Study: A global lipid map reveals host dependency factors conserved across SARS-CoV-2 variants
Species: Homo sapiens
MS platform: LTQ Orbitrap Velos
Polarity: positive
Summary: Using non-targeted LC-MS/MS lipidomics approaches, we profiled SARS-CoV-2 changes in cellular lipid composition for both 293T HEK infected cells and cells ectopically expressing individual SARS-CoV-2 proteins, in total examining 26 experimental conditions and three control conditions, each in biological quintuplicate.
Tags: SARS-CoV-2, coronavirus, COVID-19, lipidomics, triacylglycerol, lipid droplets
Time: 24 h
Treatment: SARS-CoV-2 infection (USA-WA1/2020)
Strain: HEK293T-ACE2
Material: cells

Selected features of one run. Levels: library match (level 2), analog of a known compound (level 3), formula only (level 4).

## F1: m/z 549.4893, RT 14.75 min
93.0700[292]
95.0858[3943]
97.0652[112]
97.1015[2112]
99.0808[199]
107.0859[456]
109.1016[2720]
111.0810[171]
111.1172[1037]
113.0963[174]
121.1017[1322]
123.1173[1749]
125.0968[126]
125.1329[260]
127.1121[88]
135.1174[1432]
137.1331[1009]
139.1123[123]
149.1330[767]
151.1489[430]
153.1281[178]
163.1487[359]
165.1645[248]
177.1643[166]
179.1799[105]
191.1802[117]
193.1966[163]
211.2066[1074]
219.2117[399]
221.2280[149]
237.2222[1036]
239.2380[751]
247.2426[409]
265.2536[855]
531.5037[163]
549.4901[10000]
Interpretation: Composition C35H65O4+; not identified further. Likely class: Glycerolipids. Confidence 0.99.
Annotated peaks: 549.4901 C35H65O4+ (precursor) | 265.2536 C18H33O+ | 247.2426 C18H31+ | 239.2380 C16H31O+ | 237.2222 C16H29O+ | 219.2117 C16H27+ | 211.2066 C14H27O+ | 193.1966 C14H25+ | 177.1643 C13H21+ | 165.1645 C12H21+ | 163.1487 C12H19+ | 153.1281 C10H17O+ | 151.1489 C11H19+ | 149.1330 C11H17+ | 137.1331 C10H17+ | 135.1174 C10H15+ | 125.1329 C9H17+ | 123.1173 C9H15+ | 121.1017 C9H13+ | 113.0963 C7H13O+ | 111.1172 C8H15+ | 111.0810 C7H11O+ | 109.1016 C8H13+ | 107.0859 C8H11+ | 99.0808 C6H11O+ | 97.1015 C7H13+ | 95.0858 C7H11+ | 93.0700 C7H9+

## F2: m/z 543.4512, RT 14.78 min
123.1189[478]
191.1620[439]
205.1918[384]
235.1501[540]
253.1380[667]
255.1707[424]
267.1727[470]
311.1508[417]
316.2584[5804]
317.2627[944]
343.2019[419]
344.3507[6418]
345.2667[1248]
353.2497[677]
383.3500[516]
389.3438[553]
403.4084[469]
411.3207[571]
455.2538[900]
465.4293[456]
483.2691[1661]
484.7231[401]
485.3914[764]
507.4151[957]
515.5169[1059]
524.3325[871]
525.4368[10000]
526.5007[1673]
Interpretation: Unknown.

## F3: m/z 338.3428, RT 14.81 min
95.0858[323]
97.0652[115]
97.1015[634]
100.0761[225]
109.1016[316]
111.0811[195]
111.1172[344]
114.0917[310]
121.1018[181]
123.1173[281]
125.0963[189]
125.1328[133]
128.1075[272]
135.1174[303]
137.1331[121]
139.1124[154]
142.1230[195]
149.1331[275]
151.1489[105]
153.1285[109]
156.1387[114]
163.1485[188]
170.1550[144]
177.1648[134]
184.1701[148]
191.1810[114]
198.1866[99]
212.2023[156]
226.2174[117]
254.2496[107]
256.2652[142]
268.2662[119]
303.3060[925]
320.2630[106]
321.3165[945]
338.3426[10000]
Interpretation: [M+H]+ of FA 22:1 amide, C22H43NO; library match, given at the level the spectrum supports. Class: fatty acid amide.
Annotated peaks: 338.3426 C22H44NO+ (precursor) | 321.3165 C22H41O+ | 303.3060 C22H39+ | 254.2496 C16H32NO+ | 226.2174 C14H28NO+ | 212.2023 C13H26NO+ | 198.1866 C12H24NO+ | 184.1701 C11H22NO+ | 177.1648 C13H21+ | 170.1550 C10H20NO+ | 163.1485 C12H19+ | 156.1387 C9H18NO+ | 153.1285 C10H17O+ | 149.1331 C11H17+ | 142.1230 C8H16NO+ | 139.1124 C9H15O+ | 137.1331 C10H17+ | 135.1174 C10H15+ | 128.1075 C7H14NO+ | 125.1328 C9H17+ | 125.0963 C8H13O+ | 123.1173 C9H15+ | 121.1018 C9H13+ | 114.0917 C6H12NO+ | 111.1172 C8H15+ | 111.0811 C7H11O+ | 109.1016 C8H13+ | 100.0761 C5H10NO+ | 97.1015 C7H13+ | 97.0652 C6H9O+ | 95.0858 C7H11+

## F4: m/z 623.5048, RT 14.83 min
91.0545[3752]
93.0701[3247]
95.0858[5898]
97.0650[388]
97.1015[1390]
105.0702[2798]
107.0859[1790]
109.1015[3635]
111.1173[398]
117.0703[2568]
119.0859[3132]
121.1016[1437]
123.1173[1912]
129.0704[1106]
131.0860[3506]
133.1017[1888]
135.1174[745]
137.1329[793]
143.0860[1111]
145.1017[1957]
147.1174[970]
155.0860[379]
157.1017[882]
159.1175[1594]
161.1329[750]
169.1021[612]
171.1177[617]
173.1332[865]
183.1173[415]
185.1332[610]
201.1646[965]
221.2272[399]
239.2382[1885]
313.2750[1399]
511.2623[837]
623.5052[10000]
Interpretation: Composition C41H67O4+; not identified further. Likely class: Glycerolipids. Confidence 0.98.
Annotated peaks: 623.5052 C41H67O4+ (precursor) | 313.2750 C19H37O3+ | 239.2382 C16H31O+ | 221.2272 C16H29+ | 201.1646 C15H21+ | 185.1332 C14H17+ | 183.1173 C14H15+ | 173.1332 C13H17+ | 171.1177 C13H15+ | 169.1021 C13H13+ | 161.1329 C12H17+ | 159.1175 C12H15+ | 157.1017 C12H13+ | 155.0860 C12H11+ | 147.1174 C11H15+ | 145.1017 C11H13+ | 143.0860 C11H11+ | 137.1329 C10H17+ | 135.1174 C10H15+ | 133.1017 C10H13+ | 131.0860 C10H11+ | 129.0704 C10H9+ | 123.1173 C9H15+ | 121.1016 C9H13+ | 119.0859 C9H11+ | 117.0703 C9H9+ | 111.1173 C8H15+ | 109.1015 C8H13+ | 107.0859 C8H11+ | 105.0702 C8H9+ | 97.1015 C7H13+ | 97.0650 C6H9O+ | 95.0858 C7H11+ | 93.0701 C7H9+ | 91.0545 C7H7+

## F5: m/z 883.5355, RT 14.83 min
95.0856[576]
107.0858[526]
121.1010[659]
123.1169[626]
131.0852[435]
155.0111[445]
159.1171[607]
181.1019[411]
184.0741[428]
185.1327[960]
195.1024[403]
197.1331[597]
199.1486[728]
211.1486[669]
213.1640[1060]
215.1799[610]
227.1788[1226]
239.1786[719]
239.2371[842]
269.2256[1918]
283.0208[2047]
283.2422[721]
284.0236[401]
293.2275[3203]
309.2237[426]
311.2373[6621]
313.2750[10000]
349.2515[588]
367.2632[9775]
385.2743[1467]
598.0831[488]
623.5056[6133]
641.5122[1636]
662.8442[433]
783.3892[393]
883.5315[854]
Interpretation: Lipid PI 38:6 (C47H79O13P, [M+H]+); chains and positions are not fixed. Confidence 0.94.
Annotated peaks: 883.5315 C47H80O13P+ (precursor) | 349.2515 C18H38O4P+ | 313.2750 C19H37O3+ | 311.2373 C22H31O+ | 309.2237 C22H29O+ | 293.2275 C22H29+ | 283.2422 C21H31+ | 239.2371 C16H31O+ | 239.1786 C11H28O3P+ | 215.1799 C16H23+ | 213.1640 C16H21+ | 211.1486 C16H19+ | 199.1486 C15H19+ | 197.1331 C15H17+ | 195.1024 C11H15O3+ | 185.1327 C14H17+ | 181.1019 C14H13+ | 159.1171 C12H15+ | 155.0111 C3H8O5P+ | 131.0852 C10H11+ | 123.1169 C9H15+ | 121.1010 C9H13+ | 107.0858 C8H11+ | 95.0856 C7H11+

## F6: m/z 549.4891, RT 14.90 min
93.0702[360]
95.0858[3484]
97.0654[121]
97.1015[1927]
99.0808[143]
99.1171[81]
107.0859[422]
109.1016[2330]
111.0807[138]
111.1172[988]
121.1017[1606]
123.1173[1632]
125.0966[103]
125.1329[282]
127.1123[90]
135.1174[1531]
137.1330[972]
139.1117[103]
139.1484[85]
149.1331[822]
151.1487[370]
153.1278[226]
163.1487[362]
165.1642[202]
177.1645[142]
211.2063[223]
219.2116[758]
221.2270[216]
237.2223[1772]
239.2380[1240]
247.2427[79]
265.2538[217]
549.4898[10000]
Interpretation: C35H65O4+; most likely C35H66O5 as [M+H-H2O]+. No structure assigned. Likely class: Glycerolipids. Confidence 0.92.
Annotated peaks: 549.4898 C35H65O4+ (precursor) | 265.2538 C18H33O+ | 239.2380 C16H31O+ | 237.2223 C16H29O+ | 221.2270 C16H29+ | 219.2116 C16H27+ | 211.2063 C14H27O+ | 177.1645 C13H21+ | 165.1642 C12H21+ | 163.1487 C12H19+ | 153.1278 C10H17O+ | 151.1487 C11H19+ | 149.1331 C11H17+ | 137.1330 C10H17+ | 135.1174 C10H15+ | 125.1329 C9H17+ | 123.1173 C9H15+ | 121.1017 C9H13+ | 111.1172 C8H15+ | 109.1016 C8H13+ | 107.0859 C8H11+ | 99.0808 C6H11O+ | 97.1015 C7H13+ | 95.0858 C7H11+ | 93.0702 C7H9+

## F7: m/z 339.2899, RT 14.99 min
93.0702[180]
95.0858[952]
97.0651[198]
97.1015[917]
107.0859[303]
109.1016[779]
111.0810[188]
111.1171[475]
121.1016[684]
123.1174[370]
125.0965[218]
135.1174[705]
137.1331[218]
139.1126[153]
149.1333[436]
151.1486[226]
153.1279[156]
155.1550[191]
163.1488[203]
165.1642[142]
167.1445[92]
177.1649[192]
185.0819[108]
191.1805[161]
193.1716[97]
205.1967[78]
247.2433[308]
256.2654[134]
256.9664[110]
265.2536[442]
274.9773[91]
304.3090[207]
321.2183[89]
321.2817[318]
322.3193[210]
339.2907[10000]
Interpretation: Composition C21H39O3+; not identified further. Confidence 1.00.
Annotated peaks: 339.2907 C21H39O3+ (precursor) | 265.2536 C18H33O+ | 247.2433 C18H31+ | 205.1967 C15H25+ | 191.1805 C14H23+ | 177.1649 C13H21+ | 167.1445 C11H19O+ | 165.1642 C12H21+ | 163.1488 C12H19+ | 153.1279 C10H17O+ | 151.1486 C11H19+ | 149.1333 C11H17+ | 139.1126 C9H15O+ | 137.1331 C10H17+ | 135.1174 C10H15+ | 125.0965 C8H13O+ | 123.1174 C9H15+ | 121.1016 C9H13+ | 111.1171 C8H15+ | 111.0810 C7H11O+ | 109.1016 C8H13+ | 107.0859 C8H11+ | 97.1015 C7H13+ | 97.0651 C6H9O+ | 95.0858 C7H11+ | 93.0702 C7H9+

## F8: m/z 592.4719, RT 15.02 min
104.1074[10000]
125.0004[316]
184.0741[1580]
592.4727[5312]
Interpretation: Lipid LPC O-24:1 (C32H66NO6P, [M+H]+); chains and positions are not fixed. Confidence 0.94.
Annotated peaks: 592.4727 C32H67NO6P+ (precursor) | 184.0741 C5H15NO4P+ | 104.1074 C5H14NO+

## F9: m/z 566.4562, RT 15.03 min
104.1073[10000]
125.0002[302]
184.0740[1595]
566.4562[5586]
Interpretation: Composition C30H65NO6P+; not identified further. Likely class: Glycerophospholipids. Confidence 1.00.
Annotated peaks: 566.4562 C30H65NO6P+ (precursor) | 184.0740 C5H15NO4P+ | 104.1073 C5H14NO+

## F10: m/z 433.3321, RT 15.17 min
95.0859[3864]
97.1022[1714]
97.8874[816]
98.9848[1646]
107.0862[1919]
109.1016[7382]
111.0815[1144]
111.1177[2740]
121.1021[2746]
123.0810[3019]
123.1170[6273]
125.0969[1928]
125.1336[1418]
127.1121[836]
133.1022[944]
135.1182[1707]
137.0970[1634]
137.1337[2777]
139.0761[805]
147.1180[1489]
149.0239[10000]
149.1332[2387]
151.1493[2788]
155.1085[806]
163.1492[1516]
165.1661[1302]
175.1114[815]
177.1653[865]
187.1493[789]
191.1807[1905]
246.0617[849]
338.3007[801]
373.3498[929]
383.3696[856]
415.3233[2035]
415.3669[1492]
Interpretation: Composition C27H45O4+; not identified further. Confidence 0.97.
Annotated peaks: 415.3233 C27H43O3+ | 191.1807 C14H23+ | 187.1493 C14H19+ | 177.1653 C13H21+ | 163.1492 C12H19+ | 151.1493 C11H19+ | 149.1332 C11H17+ | 149.0239 C8H5O3+ | 147.1180 C11H15+ | 139.0761 C8H11O2+ | 137.1337 C10H17+ | 137.0970 C9H13O+ | 135.1182 C10H15+ | 133.1022 C10H13+ | 127.1121 C8H15O+ | 125.1336 C9H17+ | 125.0969 C8H13O+ | 123.1170 C9H15+ | 123.0810 C8H11O+ | 121.1021 C9H13+ | 111.1177 C8H15+ | 111.0815 C7H11O+ | 109.1016 C8H13+ | 107.0862 C8H11+ | 97.1022 C7H13+ | 95.0859 C7H11+

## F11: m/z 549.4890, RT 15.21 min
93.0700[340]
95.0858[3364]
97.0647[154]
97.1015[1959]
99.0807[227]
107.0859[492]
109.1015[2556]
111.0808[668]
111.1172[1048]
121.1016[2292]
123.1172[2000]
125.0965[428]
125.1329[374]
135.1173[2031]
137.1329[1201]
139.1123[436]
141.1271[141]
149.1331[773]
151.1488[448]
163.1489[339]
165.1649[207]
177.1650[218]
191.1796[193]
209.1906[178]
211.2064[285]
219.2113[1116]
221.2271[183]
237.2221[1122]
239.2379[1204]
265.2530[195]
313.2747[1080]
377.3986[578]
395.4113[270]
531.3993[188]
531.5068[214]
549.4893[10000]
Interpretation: C35H65O4+; most likely C35H66O5 as [M+H-H2O]+. No structure assigned. Likely class: Glycerolipids. Confidence 0.91.
Annotated peaks: 549.4893 C35H65O4+ (precursor) | 313.2747 C19H37O3+ | 265.2530 C18H33O+ | 239.2379 C16H31O+ | 237.2221 C16H29O+ | 221.2271 C16H29+ | 219.2113 C16H27+ | 211.2064 C14H27O+ | 209.1906 C14H25O+ | 191.1796 C14H23+ | 177.1650 C13H21+ | 165.1649 C12H21+ | 163.1489 C12H19+ | 151.1488 C11H19+ | 149.1331 C11H17+ | 141.1271 C9H17O+ | 139.1123 C9H15O+ | 137.1329 C10H17+ | 135.1173 C10H15+ | 125.1329 C9H17+ | 125.0965 C8H13O+ | 123.1172 C9H15+ | 121.1016 C9H13+ | 111.1172 C8H15+ | 111.0808 C7H11O+ | 109.1015 C8H13+ | 107.0859 C8H11+ | 99.0807 C6H11O+ | 97.1015 C7H13+ | 97.0647 C6H9O+ | 95.0858 C7H11+ | 93.0700 C7H9+

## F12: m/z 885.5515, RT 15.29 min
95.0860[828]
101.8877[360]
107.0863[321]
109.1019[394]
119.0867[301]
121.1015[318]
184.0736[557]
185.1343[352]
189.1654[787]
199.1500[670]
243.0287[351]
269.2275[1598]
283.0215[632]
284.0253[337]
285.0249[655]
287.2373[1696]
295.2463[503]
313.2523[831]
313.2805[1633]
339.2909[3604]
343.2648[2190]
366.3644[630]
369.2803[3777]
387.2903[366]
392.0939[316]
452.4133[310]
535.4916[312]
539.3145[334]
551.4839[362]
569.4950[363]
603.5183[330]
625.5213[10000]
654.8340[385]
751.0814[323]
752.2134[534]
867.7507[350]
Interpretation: C47H82O13P+; most likely C47H81O13P as [M+H]+. No structure assigned. Likely class: Glycerophospholipids. Confidence 0.95.
Annotated peaks: 369.2803 C25H37O2+ | 343.2648 C23H35O2+ | 339.2909 C21H39O3+ | 287.2373 C20H31O+ | 285.0249 C11H9O9+ | 283.0215 C8H12O9P+ | 269.2275 C20H29+ | 189.1654 C14H21+ | 95.0860 C7H11+

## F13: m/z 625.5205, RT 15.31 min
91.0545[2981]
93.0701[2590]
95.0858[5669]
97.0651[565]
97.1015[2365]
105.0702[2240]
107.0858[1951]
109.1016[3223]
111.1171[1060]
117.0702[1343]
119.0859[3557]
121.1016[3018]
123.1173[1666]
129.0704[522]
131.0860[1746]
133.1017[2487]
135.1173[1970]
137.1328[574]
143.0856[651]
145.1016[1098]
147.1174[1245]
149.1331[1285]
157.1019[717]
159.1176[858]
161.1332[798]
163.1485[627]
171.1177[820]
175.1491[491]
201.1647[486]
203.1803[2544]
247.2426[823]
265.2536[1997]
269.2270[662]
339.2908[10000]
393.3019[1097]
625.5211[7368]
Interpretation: Composition C41H69O4+; not identified further. Likely class: Glycerolipids. Confidence 0.98.
Annotated peaks: 625.5211 C41H69O4+ (precursor) | 393.3019 C24H41O4+ | 339.2908 C21H39O3+ | 269.2270 C20H29+ | 265.2536 C18H33O+ | 247.2426 C18H31+ | 203.1803 C15H23+ | 201.1647 C15H21+ | 175.1491 C13H19+ | 171.1177 C13H15+ | 163.1485 C12H19+ | 161.1332 C12H17+ | 159.1176 C12H15+ | 157.1019 C12H13+ | 149.1331 C11H17+ | 147.1174 C11H15+ | 145.1016 C11H13+ | 143.0856 C11H11+ | 137.1328 C10H17+ | 135.1173 C10H15+ | 133.1017 C10H13+ | 131.0860 C10H11+ | 129.0704 C10H9+ | 123.1173 C9H15+ | 121.1016 C9H13+ | 119.0859 C9H11+ | 117.0702 C9H9+ | 111.1171 C8H15+ | 109.1016 C8H13+ | 107.0858 C8H11+ | 105.0702 C8H9+ | 97.1015 C7H13+ | 97.0651 C6H9O+ | 95.0858 C7H11+ | 93.0701 C7H9+ | 91.0545 C7H7+

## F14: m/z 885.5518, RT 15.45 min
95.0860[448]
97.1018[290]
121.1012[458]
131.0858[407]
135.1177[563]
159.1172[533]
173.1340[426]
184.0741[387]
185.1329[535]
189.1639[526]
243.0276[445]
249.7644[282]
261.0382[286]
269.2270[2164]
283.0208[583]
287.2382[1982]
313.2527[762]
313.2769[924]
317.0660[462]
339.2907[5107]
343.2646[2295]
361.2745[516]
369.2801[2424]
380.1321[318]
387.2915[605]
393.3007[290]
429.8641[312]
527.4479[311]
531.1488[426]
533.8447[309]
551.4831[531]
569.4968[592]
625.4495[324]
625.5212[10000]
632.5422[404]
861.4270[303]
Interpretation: C47H82O13P+; most likely C47H81O13P as [M+H]+. No structure assigned. Likely class: Glycerophospholipids. Confidence 0.94.
Annotated peaks: 569.4968 C38H65O3+ | 387.2915 C25H39O3+ | 369.2801 C25H37O2+ | 361.2745 C23H37O3+ | 343.2646 C23H35O2+ | 339.2907 C21H39O3+ | 317.0660 C16H13O7+ | 313.2527 C22H33O+ | 287.2382 C20H31O+ | 269.2270 C20H29+ | 243.0276 C6H12O8P+ | 189.1639 C14H21+ | 185.1329 C14H17+ | 173.1340 C13H17+ | 159.1172 C12H15+ | 135.1177 C10H15+ | 131.0858 C10H11+ | 121.1012 C9H13+ | 95.0860 C7H11+

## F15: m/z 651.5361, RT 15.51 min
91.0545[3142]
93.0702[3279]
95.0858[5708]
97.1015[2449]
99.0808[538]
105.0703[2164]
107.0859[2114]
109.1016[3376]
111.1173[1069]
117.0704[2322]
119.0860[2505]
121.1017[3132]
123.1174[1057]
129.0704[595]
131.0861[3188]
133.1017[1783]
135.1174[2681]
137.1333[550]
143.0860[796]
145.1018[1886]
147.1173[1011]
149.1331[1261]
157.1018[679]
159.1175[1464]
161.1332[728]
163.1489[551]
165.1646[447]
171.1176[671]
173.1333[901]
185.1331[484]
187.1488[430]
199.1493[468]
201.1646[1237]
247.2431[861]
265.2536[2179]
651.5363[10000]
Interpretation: C43H71O4+; most likely C43H72O5 as [M+H-H2O]+. No structure assigned. Likely class: Glycerolipids. Confidence 0.90.
Annotated peaks: 651.5363 C43H71O4+ (precursor) | 265.2536 C18H33O+ | 247.2431 C18H31+ | 201.1646 C15H21+ | 199.1493 C15H19+ | 187.1488 C14H19+ | 185.1331 C14H17+ | 173.1333 C13H17+ | 171.1176 C13H15+ | 165.1646 C12H21+ | 163.1489 C12H19+ | 161.1332 C12H17+ | 159.1175 C12H15+ | 157.1018 C12H13+ | 149.1331 C11H17+ | 147.1173 C11H15+ | 145.1018 C11H13+ | 143.0860 C11H11+ | 137.1333 C10H17+ | 135.1174 C10H15+ | 133.1017 C10H13+ | 131.0861 C10H11+ | 129.0704 C10H9+ | 123.1174 C9H15+ | 121.1017 C9H13+ | 119.0860 C9H11+ | 117.0704 C9H9+ | 111.1173 C8H15+ | 109.1016 C8H13+ | 107.0859 C8H11+ | 105.0703 C8H9+ | 99.0808 C6H11O+ | 97.1015 C7H13+ | 95.0858 C7H11+ | 93.0702 C7H9+ | 91.0545 C7H7+

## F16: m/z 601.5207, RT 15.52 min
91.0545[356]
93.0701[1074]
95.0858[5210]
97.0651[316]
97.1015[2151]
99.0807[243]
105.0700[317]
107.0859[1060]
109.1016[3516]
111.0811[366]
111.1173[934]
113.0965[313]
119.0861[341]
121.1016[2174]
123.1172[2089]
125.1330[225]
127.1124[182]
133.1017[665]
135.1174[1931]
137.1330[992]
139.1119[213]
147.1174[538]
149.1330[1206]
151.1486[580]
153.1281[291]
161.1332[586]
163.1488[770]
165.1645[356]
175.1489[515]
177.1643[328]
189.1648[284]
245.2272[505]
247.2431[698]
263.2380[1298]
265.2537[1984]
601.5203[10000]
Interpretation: C39H69O4+; most likely C39H70O5 as [M+H-H2O]+. No structure assigned. Likely class: Glycerolipids. Confidence 0.92.
Annotated peaks: 601.5203 C39H69O4+ (precursor) | 265.2537 C18H33O+ | 263.2380 C18H31O+ | 247.2431 C18H31+ | 245.2272 C18H29+ | 189.1648 C14H21+ | 177.1643 C13H21+ | 175.1489 C13H19+ | 165.1645 C12H21+ | 163.1488 C12H19+ | 161.1332 C12H17+ | 153.1281 C10H17O+ | 151.1486 C11H19+ | 149.1330 C11H17+ | 147.1174 C11H15+ | 139.1119 C9H15O+ | 137.1330 C10H17+ | 135.1174 C10H15+ | 133.1017 C10H13+ | 125.1330 C9H17+ | 123.1172 C9H15+ | 121.1016 C9H13+ | 119.0861 C9H11+ | 113.0965 C7H13O+ | 111.1173 C8H15+ | 111.0811 C7H11O+ | 109.1016 C8H13+ | 107.0859 C8H11+ | 105.0700 C8H9+ | 99.0807 C6H11O+ | 97.1015 C7H13+ | 97.0651 C6H9O+ | 95.0858 C7H11+ | 93.0701 C7H9+ | 91.0545 C7H7+

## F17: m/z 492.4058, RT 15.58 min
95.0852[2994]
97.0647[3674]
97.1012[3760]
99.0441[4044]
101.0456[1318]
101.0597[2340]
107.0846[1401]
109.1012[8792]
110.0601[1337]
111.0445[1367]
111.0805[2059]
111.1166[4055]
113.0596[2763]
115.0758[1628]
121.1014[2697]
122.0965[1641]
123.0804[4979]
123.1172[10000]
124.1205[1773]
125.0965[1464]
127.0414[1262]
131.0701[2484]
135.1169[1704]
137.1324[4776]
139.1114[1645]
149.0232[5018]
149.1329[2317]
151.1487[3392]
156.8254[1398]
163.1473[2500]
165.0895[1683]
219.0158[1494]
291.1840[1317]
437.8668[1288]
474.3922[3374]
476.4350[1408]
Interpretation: Composition C30H54NO4+; not identified further. Confidence 0.94.
Annotated peaks: 291.1840 C17H25NO3+• | 151.1487 C11H19+ | 149.1329 C11H17+ | 149.0232 C8H5O3+ | 139.1114 C9H15O+ | 137.1324 C10H17+ | 135.1169 C10H15+ | 131.0701 C6H11O3+ | 125.0965 C8H13O+ | 123.1172 C9H15+ | 123.0804 C8H11O+ | 121.1014 C9H13+ | 115.0758 C6H11O2+ | 113.0596 C6H9O2+ | 111.1166 C8H15+ | 111.0805 C7H11O+ | 111.0445 C6H7O2+ | 109.1012 C8H13+ | 101.0597 C5H9O2+ | 99.0441 C5H7O2+ | 97.1012 C7H13+ | 97.0647 C6H9O+ | 95.0852 C7H11+

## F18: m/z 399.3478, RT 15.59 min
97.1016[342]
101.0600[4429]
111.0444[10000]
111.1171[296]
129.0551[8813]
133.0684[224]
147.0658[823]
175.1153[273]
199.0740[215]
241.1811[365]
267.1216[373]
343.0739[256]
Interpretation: C24H47O4+; most likely C24H46O4 as [M+H]+. No structure assigned. Likely class: Fatty Acyls. Confidence 0.96.
Annotated peaks: 147.0658 C6H11O4+ | 129.0551 C6H9O3+ | 111.0444 C6H7O2+ | 101.0600 C5H9O2+
Possible structures for C24H46O4 [M+H]+ (probability): 0.16 bis(7-methyloctyl) hexanedioate, CC(C)CCCCCCOC(=O)CCCCC(=O)OCCCCCCC(C)C | 0.04 6-octadecoxy-6-oxohexanoic acid, CCCCCCCCCCCCCCCCCCOC(=O)CCCCC(=O)O | 0.80 something else
